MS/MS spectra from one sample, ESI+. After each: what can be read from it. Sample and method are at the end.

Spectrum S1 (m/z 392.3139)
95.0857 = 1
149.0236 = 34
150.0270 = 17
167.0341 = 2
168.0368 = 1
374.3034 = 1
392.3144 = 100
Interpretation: No confident match or formula. Eluted at 9.7 min.

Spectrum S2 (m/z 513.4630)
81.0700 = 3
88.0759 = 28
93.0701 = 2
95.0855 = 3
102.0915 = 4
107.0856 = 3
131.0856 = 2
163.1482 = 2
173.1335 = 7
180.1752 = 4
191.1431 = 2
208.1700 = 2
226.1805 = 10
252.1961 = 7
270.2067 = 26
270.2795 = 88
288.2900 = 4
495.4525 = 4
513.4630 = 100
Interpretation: C30H61N2O4+; most likely C30H60N2O4 as [M+H]+. No structure assigned. Likely class: Fatty Acyls. Confidence 0.84. Eluted at 9.7 min.
Fragment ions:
88.0759 = C4H10NO+
102.0915 = C5H12NO+
173.1335 = C13H17+
180.1752 = C12H22N+
226.1805 = C13H24NO2+
252.1961 = C15H26NO2+
270.2067 = C15H28NO3+
270.2795 = C17H36NO+
288.2900 = C17H38NO2+
495.4525 = C30H59N2O3+
513.4630 = precursor

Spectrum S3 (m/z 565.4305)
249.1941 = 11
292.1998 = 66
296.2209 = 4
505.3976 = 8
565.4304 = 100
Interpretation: No confident match or formula. Eluted at 9.7 min.

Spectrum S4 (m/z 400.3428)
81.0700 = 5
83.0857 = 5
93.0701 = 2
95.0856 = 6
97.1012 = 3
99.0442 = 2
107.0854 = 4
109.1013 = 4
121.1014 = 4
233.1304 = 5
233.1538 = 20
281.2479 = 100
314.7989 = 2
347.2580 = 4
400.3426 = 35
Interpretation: Ion formula C23H46NO4+; adduct and structure open. Confidence 0.91. Eluted at 9.7 min.
Fragment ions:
81.0700 = C6H9+
83.0857 = C6H11+
95.0856 = C7H11+
109.1013 = C8H13+
281.2479 = C18H33O2+
400.3426 = precursor

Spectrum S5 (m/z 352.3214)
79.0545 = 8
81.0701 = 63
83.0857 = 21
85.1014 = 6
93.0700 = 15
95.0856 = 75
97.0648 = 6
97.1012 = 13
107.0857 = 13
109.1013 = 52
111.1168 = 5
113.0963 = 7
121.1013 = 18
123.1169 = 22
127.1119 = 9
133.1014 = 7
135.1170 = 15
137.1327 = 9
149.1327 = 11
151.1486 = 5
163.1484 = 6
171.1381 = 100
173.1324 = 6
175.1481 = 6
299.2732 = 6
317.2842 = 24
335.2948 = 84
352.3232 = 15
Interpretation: Ion formula C22H42NO2+; adduct and structure open. Confidence 1.00. Eluted at 9.7 min.
Fragment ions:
79.0545 = C6H7+
81.0701 = C6H9+
83.0857 = C6H11+
85.1014 = C6H13+
93.0700 = C7H9+
95.0856 = C7H11+
97.0648 = C6H9O+
97.1012 = C7H13+
107.0857 = C8H11+
109.1013 = C8H13+
111.1168 = C8H15+
113.0963 = C7H13O+
121.1013 = C9H13+
123.1169 = C9H15+
127.1119 = C8H15O+
133.1014 = C10H13+
135.1170 = C10H15+
137.1327 = C10H17+
149.1327 = C11H17+
151.1486 = C11H19+
163.1484 = C12H19+
171.1381 = C10H19O2+
173.1324 = C13H17+
175.1481 = C13H19+
299.2732 = C22H35+
317.2842 = C22H37O+
335.2948 = C22H39O2+
352.3232 = precursor

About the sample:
Source given for the study: Ocean Environmental Samples
Acquired on: Q Exactive
Method: Q Exactive
Dataset: 220420 CCEP2107Colimitation EnvMetabOrbi
Repository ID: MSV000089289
